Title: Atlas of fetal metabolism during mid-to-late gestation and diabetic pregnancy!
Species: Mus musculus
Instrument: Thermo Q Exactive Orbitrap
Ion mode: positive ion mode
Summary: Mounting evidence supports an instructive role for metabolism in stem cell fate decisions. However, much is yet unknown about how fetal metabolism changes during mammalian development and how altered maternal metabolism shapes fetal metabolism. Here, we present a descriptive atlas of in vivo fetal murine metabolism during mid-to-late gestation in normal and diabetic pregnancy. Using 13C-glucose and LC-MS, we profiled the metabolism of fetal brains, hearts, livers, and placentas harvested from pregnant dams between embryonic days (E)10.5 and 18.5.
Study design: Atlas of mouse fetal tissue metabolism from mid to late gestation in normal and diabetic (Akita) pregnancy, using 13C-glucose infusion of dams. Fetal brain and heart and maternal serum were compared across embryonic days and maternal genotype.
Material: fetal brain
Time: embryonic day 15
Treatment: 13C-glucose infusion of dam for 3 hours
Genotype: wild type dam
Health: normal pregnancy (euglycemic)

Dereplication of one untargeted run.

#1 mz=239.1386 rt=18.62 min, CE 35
strong (>30%): 193.1335 [C11H17N2O+ (loss of CH2O2)] 239.1393 [C12H19N2O3+ precursor]
medium (5-30%): 212.1278 [C11H18NO3+ (loss of HCN)] 176.1068 [C11H14NO+ (loss of CH5NO2)] 221.1283 [C12H17N2O2+ (loss of H2O)] 165.1385 [C10H17N2+ (loss of C2H2O3)] 148.1125 [C10H14N+ (loss of C2H5NO3)] 166.1227 [C10H16NO+ (loss of C2H3NO2)] 164.1074 [C10H14NO+ (loss of C2H5NO2)]
weak (<5%): 194.1181 [C11H16NO2+ (loss of CH3NO)] 56.0502 89.0600
Interpretation: Composition C12H19N2O3+; not identified further. Likely class: Carboxylic acids and derivatives. Estimated probability 0.98.
Chance of each structure for C12H18N2O3 [M+H]+: O=C(O)C1C2CNCC(C2)C2CCCC(=O)N21: 0.04; 2-amino-6-(2-formyl-5-methylpyrrol-1-yl)hexanoic acid, Cc1ccc(C=O)n1CCCCC(N)C(=O)O (in silico): 0.04; O=C(O)C1CC2(CN1)CC1(CCCC1)NC2=O: 0.03; something else: 0.89

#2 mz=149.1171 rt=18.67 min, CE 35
strong (>30%): 73.0655 [C4H9O+ (loss of C3H8O2)]
medium (5-30%): 59.0499 [C3H7O+ (loss of C4H10O2)]
weak (<5%): 133.1516 85.1131
Interpretation: Composition C7H17O3+; not identified further. Likely class: Organooxygen compounds. Estimated probability 0.98.
Chance of each structure for C7H16O3 [M+H]+: 1-(1-methoxypropan-2-yloxy)propan-2-ol, COCC(C)OCC(C)O: 0.10; something else: 0.90

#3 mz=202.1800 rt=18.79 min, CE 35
strong (>30%): 202.1800 [C11H24NO2+ precursor] 102.0918 [C5H12NO+]
medium (5-30%): 62.0610 [C2H8NO+]
weak (<5%): 81.8938
Interpretation: Composition C11H24NO2+; not identified further. Estimated probability 0.97.
Chance of each structure for C11H23NO2 [M+H]+: 4-Hydroxy-1-(2-hydroxyethyl)-2,2,6,6-tetramethylpiperidine, CC1(C)CC(O)CC(C)(C)N1CCO: 0.24; something else: 0.76

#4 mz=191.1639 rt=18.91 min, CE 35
strong (>30%): 59.0499 [C3H7O+]
medium (5-30%): 57.0709 [C4H9+] 108.9049 62.9636 155.0198 161.8235 101.9448 103.0837
Interpretation: Likely formula C10H22O3 ([M+H]+, ion C10H23O3+). Likely class: Organooxygen compounds. Estimated probability 0.94.
Chance of each structure for C10H22O3 [M+H]+: 1-(1-butoxypropan-2-yloxy)propan-2-ol, CCCCOCC(C)OCC(C)O: 0.19; 2-(2-butoxypropoxy)propan-1-ol, CCCCOC(C)COC(C)CO: 0.03; something else: 0.78

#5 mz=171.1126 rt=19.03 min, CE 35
strong (>30%): 171.1127 [C8H15N2O2+ precursor]
medium (5-30%): 125.1074 [C7H13N2+ (loss of CH2O2)] 89.0714 [C3H9N2O+ (loss of C5H6O)] 72.0451 [C3H6NO+ (loss of C5H9NO)]
weak (<5%): 154.0864 [C8H12NO2+ (loss of NH3)] 126.0916 [C7H12NO+ (loss of CH3NO)] 142.0863 [C7H12NO2+ (loss of CH3N)] 114.0914 [C6H12NO+ (loss of C2H3NO)] 83.0861 [C6H11+ (loss of C2H4N2O2)] 153.1022 [C8H13N2O+ (loss of H2O)] 108.0811 [C7H10N+ (loss of CH5NO2)] 143.0813 56.9027
Interpretation: Composition C8H15N2O2+; not identified further. Estimated probability 0.99.
Chance of each structure for C8H14N2O2 [M+H]+: 1,5-diazecane-2,6-dione, O=C1CCCCNC(=O)CCN1: 0.10; something else: 0.90

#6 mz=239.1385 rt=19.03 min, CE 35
strong (>30%): 193.1335 [C11H17N2O+ (loss of CH2O2)] 239.1390 [C12H19N2O3+ precursor]
medium (5-30%): 212.1282 [C11H18NO3+ (loss of HCN)] 176.1068 [C11H14NO+ (loss of CH5NO2)] 221.1285 [C12H17N2O2+ (loss of H2O)] 165.1388 [C10H17N2+ (loss of C2H2O3)] 166.1233 [C10H16NO+ (loss of C2H3NO2)] 164.1076 [C10H14NO+ (loss of C2H5NO2)] 148.1126 [C10H14N+ (loss of C2H5NO3)]
weak (<5%): 56.0502 [C3H6N+] 194.1184 110.0609 149.0966 150.1276 184.1345
Interpretation: Composition C12H19N2O3+; not identified further. Likely class: Carboxylic acids and derivatives. Estimated probability 0.98.
Chance of each structure for C12H18N2O3 [M+H]+: O=C(O)C1C2CNCC(C2)C2CCCC(=O)N21: 0.04; 2-amino-6-(2-formyl-5-methylpyrrol-1-yl)hexanoic acid, Cc1ccc(C=O)n1CCCCC(N)C(=O)O (in silico): 0.04; O=C(O)C1CC2(CN1)CC1(CCCC1)NC2=O: 0.03; something else: 0.89

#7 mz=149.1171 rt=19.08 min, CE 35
strong (>30%): 73.0654 [C4H9O+ (loss of C3H8O2)]
medium (5-30%): 59.0499 [C3H7O+ (loss of C4H10O2)] 121.0292
weak (<5%): 135.8807 56.0264 52.0443
Interpretation: Likely formula C7H16O3 ([M+H]+, ion C7H17O3+). Likely class: Organooxygen compounds. Estimated probability 0.98.
Chance of each structure for C7H16O3 [M+H]+: 1-(1-methoxypropan-2-yloxy)propan-2-ol, COCC(C)OCC(C)O: 0.21; 2-(2-methoxypropoxy)propan-1-ol, COC(C)COC(C)CO: 0.03; something else: 0.76

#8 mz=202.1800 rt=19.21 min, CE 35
strong (>30%): 202.1801 [C11H24NO2+ precursor] 102.0917 [C5H12NO+]
medium (5-30%): 62.0608 [C2H8NO+]
weak (<5%): 136.8488
Interpretation: Composition C11H24NO2+; not identified further. Estimated probability 0.98.
Chance of each structure for C11H23NO2 [M+H]+: 4-Hydroxy-1-(2-hydroxyethyl)-2,2,6,6-tetramethylpiperidine, CC1(C)CC(O)CC(C)(C)N1CCO: 0.35; something else: 0.65

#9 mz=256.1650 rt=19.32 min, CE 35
strong (>30%): 193.1336 [C11H17N2O+ (loss of CH5NO2)] 239.1390 [C12H19N2O3+ (loss of NH3)]
medium (5-30%): 221.1290 [C12H17N2O2+ (loss of H2O + NH3)] 212.0328 212.1283 [C11H18NO3+ (loss of CH4N2)] 176.1076 [C11H14NO+ (loss of CH8N2O2)] 165.1388 [C10H17N2+ (loss of C2H5NO3)] 89.0605
weak (<5%): 225.9917 250.8990
Interpretation: Likely formula C12H18N2O3 ([M+NH4]+, ion C12H22N3O3+). Estimated probability 0.94.

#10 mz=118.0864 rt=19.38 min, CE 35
strong (>30%): 74.0607 [C3H8NO+ (loss of C2H4O)] 97.0083 97.8675 102.0556 [C4H8NO2+ (loss of CH4)]
Interpretation: Composition C5H12NO2+; not identified further. Estimated probability 1.00.

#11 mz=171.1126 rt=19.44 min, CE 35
strong (>30%): 171.1127 [C8H15N2O2+ precursor] 125.1075 [C7H13N2+ (loss of CH2O2)]
medium (5-30%): 89.0714 [C3H9N2O+ (loss of C5H6O)] 72.0450 [C3H6NO+ (loss of C5H9NO)] 154.0863 [C8H12NO2+ (loss of NH3)]
weak (<5%): 126.0913 [C7H12NO+ (loss of CH3NO)] 142.0864 [C7H12NO2+ (loss of CH3N)] 114.0918 [C6H12NO+ (loss of C2H3NO)] 83.0860 [C6H11+ (loss of C2H4N2O2)] 153.1026 [C8H13N2O+ (loss of H2O)] 108.0808 113.8774 139.0033 109.0649 54.9214
Interpretation: Composition C8H15N2O2+; not identified further. Estimated probability 0.99.
Chance of each structure for C8H14N2O2 [M+H]+: 1,5-diazecane-2,6-dione, O=C1CCCCNC(=O)CCN1: 0.10; something else: 0.90

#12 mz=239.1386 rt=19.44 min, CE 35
strong (>30%): 193.1336 [C11H17N2O+ (loss of CH2O2)] 239.1387 [C12H19N2O3+ precursor]
medium (5-30%): 212.1281 [C11H18NO3+ (loss of HCN)] 165.1386 [C10H17N2+ (loss of C2H2O3)] 176.1071 [C11H14NO+ (loss of CH5NO2)] 221.1278 [C12H17N2O2+ (loss of H2O)] 166.1230 [C10H16NO+ (loss of C2H3NO2)] 148.1124 [C10H14N+ (loss of C2H5NO3)] 164.1076 [C10H14NO+ (loss of C2H5NO2)] 194.1183 [C11H16NO2+ (loss of CH3NO)] 56.0503 [C3H6N+]
weak (<5%): 149.0964 136.1125 194.0851 110.0608
Interpretation: Composition C12H19N2O3+; not identified further. Likely class: Carboxylic acids and derivatives. Estimated probability 0.98.
Chance of each structure for C12H18N2O3 [M+H]+: O=C(O)C1C2CNCC(C2)C2CCCC(=O)N21: 0.04; 2-amino-6-(2-formyl-5-methylpyrrol-1-yl)hexanoic acid, Cc1ccc(C=O)n1CCCCC(N)C(=O)O (in silico): 0.04; O=C(O)C1CC2(CN1)CC1(CCCC1)NC2=O: 0.03; something else: 0.89

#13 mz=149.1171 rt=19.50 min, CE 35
strong (>30%): 73.0655 [C4H9O+ (loss of C3H8O2)]
medium (5-30%): 59.0500 [C3H7O+ (loss of C4H10O2)] 121.0284
Interpretation: Likely formula C7H16O3 ([M+H]+, ion C7H17O3+). Likely class: Organooxygen compounds. Estimated probability 0.98.
Chance of each structure for C7H16O3 [M+H]+: 1-(1-methoxypropan-2-yloxy)propan-2-ol, COCC(C)OCC(C)O: 0.21; 2-(2-methoxypropoxy)propan-1-ol, COC(C)COC(C)CO: 0.03; something else: 0.76

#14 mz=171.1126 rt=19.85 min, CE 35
strong (>30%): 171.1127 [C8H15N2O2+ precursor] 125.1074 [C7H13N2+ (loss of CH2O2)]
medium (5-30%): 89.0714 [C3H9N2O+ (loss of C5H6O)] 72.0450 [C3H6NO+ (loss of C5H9NO)]
weak (<5%): 154.0859 [C8H12NO2+ (loss of NH3)] 142.0863 [C7H12NO2+ (loss of CH3N)] 126.0915 [C7H12NO+ (loss of CH3NO)] 114.0917 [C6H12NO+ (loss of C2H3NO)] 108.0812 [C7H10N+ (loss of CH5NO2)] 153.1019 [C8H13N2O+ (loss of H2O)] 83.0860 [C6H11+ (loss of C2H4N2O2)] 125.0708 138.0917
Interpretation: Composition C8H15N2O2+; not identified further. Estimated probability 0.99.
Chance of each structure for C8H14N2O2 [M+H]+: 1,5-diazecane-2,6-dione, O=C1CCCCNC(=O)CCN1: 0.10; something else: 0.90

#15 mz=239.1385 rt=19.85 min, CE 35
strong (>30%): 193.1336 [C11H17N2O+ (loss of CH2O2)]
medium (5-30%): 239.1389 [C12H19N2O3+ precursor] 212.1282 [C11H18NO3+ (loss of HCN)] 176.1069 [C11H14NO+ (loss of CH5NO2)] 221.1286 [C12H17N2O2+ (loss of H2O)] 165.1387 [C10H17N2+ (loss of C2H2O3)] 164.1075 [C10H14NO+ (loss of C2H5NO2)] 166.1230 [C10H16NO+ (loss of C2H3NO2)]
weak (<5%): 194.1181 [C11H16NO2+ (loss of CH3NO)] 56.0504 [C3H6N+] 148.1123 194.0859 124.1131
Interpretation: Composition C12H19N2O3+; not identified further. Likely class: Carboxylic acids and derivatives. Estimated probability 0.98.
Chance of each structure for C12H18N2O3 [M+H]+: O=C(O)C1C2CNCC(C2)C2CCCC(=O)N21: 0.04; 2-amino-6-(2-formyl-5-methylpyrrol-1-yl)hexanoic acid, Cc1ccc(C=O)n1CCCCC(N)C(=O)O (in silico): 0.04; O=C(O)C1CC2(CN1)CC1(CCCC1)NC2=O: 0.03; something else: 0.89

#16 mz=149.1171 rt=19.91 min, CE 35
strong (>30%): 73.0654 [C4H9O+ (loss of C3H8O2)] 59.0500 [C3H7O+ (loss of C4H10O2)]
weak (<5%): 96.9265
Interpretation: Composition C7H17O3+; not identified further. Likely class: Organooxygen compounds. Estimated probability 0.98.

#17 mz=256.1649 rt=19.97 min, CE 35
strong (>30%): 193.1336 [C11H17N2O+ (loss of CH5NO2)] 239.1390 [C12H19N2O3+ (loss of NH3)]
medium (5-30%): 212.1287 [C11H18NO3+ (loss of CH4N2)] 221.1283 [C12H17N2O2+ (loss of H2O + NH3)] 212.0328
weak (<5%): 89.0606 118.8572 244.9947 166.9763 165.1397 160.9353
Interpretation: Likely formula C12H18N2O3 ([M+NH4]+, ion C12H22N3O3+). Estimated probability 0.94.

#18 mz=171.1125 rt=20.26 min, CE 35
strong (>30%): 171.1127 [C8H15N2O2+ precursor] 125.1074 [C7H13N2+ (loss of CH2O2)]
medium (5-30%): 89.0715 [C3H9N2O+ (loss of C5H6O)] 72.0451 [C3H6NO+ (loss of C5H9NO)]
weak (<5%): 154.0859 [C8H12NO2+ (loss of NH3)] 83.0867 [C6H11+ (loss of C2H4N2O2)] 126.0926 142.0872 [C7H12NO2+ (loss of CH3N)] 114.0923 [C6H12NO+ (loss of C2H3NO)] 153.1029 [C8H13N2O+ (loss of H2O)] 108.0815 83.0822 74.0258
Interpretation: Composition C8H15N2O2+; not identified further. Estimated probability 0.99.
Chance of each structure for C8H14N2O2 [M+H]+: 1,5-diazecane-2,6-dione, O=C1CCCCNC(=O)CCN1: 0.10; something else: 0.90

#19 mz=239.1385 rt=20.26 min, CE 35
strong (>30%): 193.1336 [C11H17N2O+ (loss of CH2O2)] 239.1389 [C12H19N2O3+ precursor]
medium (5-30%): 212.1281 [C11H18NO3+ (loss of HCN)] 165.1389 [C10H17N2+ (loss of C2H2O3)] 221.1281 [C12H17N2O2+ (loss of H2O)] 176.1071 [C11H14NO+ (loss of CH5NO2)] 166.1231 [C10H16NO+ (loss of C2H3NO2)] 164.1075 [C10H14NO+ (loss of C2H5NO2)] 148.1123 [C10H14N+ (loss of C2H5NO3)]
weak (<5%): 194.1185 [C11H16NO2+ (loss of CH3NO)] 56.0503 193.1078 110.0603
Interpretation: Composition C12H19N2O3+; not identified further. Likely class: Carboxylic acids and derivatives. Estimated probability 0.98.
Chance of each structure for C12H18N2O3 [M+H]+: O=C(O)C1C2CNCC(C2)C2CCCC(=O)N21: 0.04; 2-amino-6-(2-formyl-5-methylpyrrol-1-yl)hexanoic acid, Cc1ccc(C=O)n1CCCCC(N)C(=O)O (in silico): 0.04; O=C(O)C1CC2(CN1)CC1(CCCC1)NC2=O: 0.03; something else: 0.89

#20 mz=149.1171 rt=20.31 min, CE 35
strong (>30%): 73.0654 [C4H9O+ (loss of C3H8O2)]
medium (5-30%): 59.0500 [C3H7O+ (loss of C4H10O2)]
weak (<5%): 121.0292
Interpretation: Likely formula C7H16O3 ([M+H]+, ion C7H17O3+). Estimated probability 0.98.
Chance of each structure for C7H16O3 [M+H]+: 1-(1-methoxypropan-2-yloxy)propan-2-ol, COCC(C)OCC(C)O: 0.21; 2-(2-methoxypropoxy)propan-1-ol, COC(C)COC(C)CO: 0.03; something else: 0.76

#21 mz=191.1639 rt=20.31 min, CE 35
strong (>30%): 59.0500 [C3H7O+]
medium (5-30%): 117.0744 174.0007 57.0708 [C4H9+]
Interpretation: Likely formula C10H22O3 ([M+H]+, ion C10H23O3+). Likely class: Organooxygen compounds. Estimated probability 0.98.

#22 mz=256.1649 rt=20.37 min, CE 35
strong (>30%): 193.1337 [C11H17N2O+ (loss of CH5NO2)] 239.1392 [C12H19N2O3+ (loss of NH3)]
medium (5-30%): 212.0335 212.1286 [C11H18NO3+ (loss of CH4N2)] 89.0604 176.1071 [C11H14NO+ (loss of CH8N2O2)] 221.1302
weak (<5%): 165.1382 116.9583
Interpretation: Likely formula C12H18N2O3 ([M+NH4]+, ion C12H22N3O3+). Estimated probability 0.94.

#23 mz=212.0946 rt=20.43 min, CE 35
strong (>30%): 212.0949 [C7H18NO4S+ precursor]
medium (5-30%): 90.0918 [C4H12NO+] 123.0112 [C3H7O3S+ (loss of C4H11NO)]
weak (<5%): 168.0688 [C5H14NO3S+ (loss of C2H4O)] 72.0814 [C4H10N+] 58.0661 [C3H8N+]
Interpretation: Composition C7H18NO4S+; not identified further. Likely class: Organic sulfonic acids and derivatives. Estimated probability 1.00.

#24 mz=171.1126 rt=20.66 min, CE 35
strong (>30%): 171.1128 [C8H15N2O2+ precursor] 125.1075 [C7H13N2+ (loss of CH2O2)]
medium (5-30%): 89.0715 [C3H9N2O+ (loss of C5H6O)] 72.0450 [C3H6NO+ (loss of C5H9NO)]
weak (<5%): 154.0863 [C8H12NO2+ (loss of NH3)] 83.0861 [C6H11+ (loss of C2H4N2O2)] 126.0915 [C7H12NO+ (loss of CH3NO)] 142.0864 [C7H12NO2+ (loss of CH3N)] 153.1020 [C8H13N2O+ (loss of H2O)] 114.0916 [C6H12NO+ (loss of C2H3NO)] 108.0815 [C7H10N+ (loss of CH5NO2)]
Interpretation: Composition C8H15N2O2+; not identified further. Estimated probability 0.99.
Chance of each structure for C8H14N2O2 [M+H]+: 1,5-diazecane-2,6-dione, O=C1CCCCNC(=O)CCN1: 0.10; something else: 0.90

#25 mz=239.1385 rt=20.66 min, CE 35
strong (>30%): 193.1336 [C11H17N2O+ (loss of CH2O2)]
medium (5-30%): 239.1390 [C12H19N2O3+ precursor] 212.1281 [C11H18NO3+ (loss of HCN)] 165.1385 [C10H17N2+ (loss of C2H2O3)] 176.1073 [C11H14NO+ (loss of CH5NO2)] 221.1288 [C12H17N2O2+ (loss of H2O)] 148.1130 [C10H14N+ (loss of C2H5NO3)] 166.1231 [C10H16NO+ (loss of C2H3NO2)] 164.1073 [C10H14NO+ (loss of C2H5NO2)]
weak (<5%): 194.1185 [C11H16NO2+ (loss of CH3NO)] 56.0504
Interpretation: Composition C12H19N2O3+; not identified further. Likely class: Carboxylic acids and derivatives. Estimated probability 0.98.
Chance of each structure for C12H18N2O3 [M+H]+: O=C(O)C1C2CNCC(C2)C2CCCC(=O)N21: 0.04; 2-amino-6-(2-formyl-5-methylpyrrol-1-yl)hexanoic acid, Cc1ccc(C=O)n1CCCCC(N)C(=O)O (in silico): 0.04; O=C(O)C1CC2(CN1)CC1(CCCC1)NC2=O: 0.03; something else: 0.89

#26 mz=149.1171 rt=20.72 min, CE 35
strong (>30%): 73.0655 [C4H9O+ (loss of C3H8O2)]
medium (5-30%): 59.0499 [C3H7O+ (loss of C4H10O2)]
weak (<5%): 121.0291
Interpretation: Likely formula C7H16O3 ([M+H]+, ion C7H17O3+). Likely class: Organooxygen compounds. Estimated probability 0.98.
Chance of each structure for C7H16O3 [M+H]+: 1-(1-methoxypropan-2-yloxy)propan-2-ol, COCC(C)OCC(C)O: 0.21; 2-(2-methoxypropoxy)propan-1-ol, COC(C)COC(C)CO: 0.03; something else: 0.76

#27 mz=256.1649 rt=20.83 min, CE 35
strong (>30%): 193.1336 [C11H17N2O+ (loss of CH5NO2)] 239.1391 [C12H19N2O3+ (loss of NH3)]
medium (5-30%): 212.1290 [C11H18NO3+ (loss of CH4N2)] 221.1290 [C12H17N2O2+ (loss of H2O + NH3)] 212.0334 165.1385 [C10H17N2+ (loss of C2H5NO3)]
weak (<5%): 89.0603 166.9752 218.2343 76.8829 81.0269 240.0932
Interpretation: Likely formula C12H18N2O3 ([M+NH4]+, ion C12H22N3O3+). Estimated probability 0.94.

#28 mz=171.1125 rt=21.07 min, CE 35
strong (>30%): 171.1126 [C8H15N2O2+ precursor]
medium (5-30%): 125.1074 [C7H13N2+ (loss of CH2O2)] 89.0715 [C3H9N2O+ (loss of C5H6O)] 72.0450 [C3H6NO+ (loss of C5H9NO)] 154.0858 [C8H12NO2+ (loss of NH3)]
weak (<5%): 142.0859 [C7H12NO2+ (loss of CH3N)] 114.0914 [C6H12NO+ (loss of C2H3NO)] 83.0860 [C6H11+ (loss of C2H4N2O2)] 126.0911 [C7H12NO+ (loss of CH3NO)] 153.1025 [C8H13N2O+ (loss of H2O)] 108.0808 [C7H10N+ (loss of CH5NO2)] 136.8288 87.9063 92.8931 162.8788 74.0535
Interpretation: Composition C8H15N2O2+; not identified further. Estimated probability 0.99.
Chance of each structure for C8H14N2O2 [M+H]+: 1,5-diazecane-2,6-dione, O=C1CCCCNC(=O)CCN1: 0.10; something else: 0.90

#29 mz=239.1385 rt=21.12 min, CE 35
strong (>30%): 193.1337 [C11H17N2O+ (loss of CH2O2)] 239.1393 [C12H19N2O3+ precursor]
medium (5-30%): 212.1281 [C11H18NO3+ (loss of HCN)] 176.1072 [C11H14NO+ (loss of CH5NO2)] 165.1385 [C10H17N2+ (loss of C2H2O3)] 221.1279 [C12H17N2O2+ (loss of H2O)] 164.1078 [C10H14NO+ (loss of C2H5NO2)] 166.1234 [C10H16NO+ (loss of C2H3NO2)]
weak (<5%): 194.1188 [C11H16NO2+ (loss of CH3NO)] 56.0504 148.1129 110.0608
Interpretation: Composition C12H19N2O3+; not identified further. Estimated probability 0.98.
Chance of each structure for C12H18N2O3 [M+H]+: O=C(O)C1C2CNCC(C2)C2CCCC(=O)N21: 0.04; 2-amino-6-(2-formyl-5-methylpyrrol-1-yl)hexanoic acid, Cc1ccc(C=O)n1CCCCC(N)C(=O)O (in silico): 0.04; O=C(O)C1CC2(CN1)CC1(CCCC1)NC2=O: 0.03; something else: 0.89
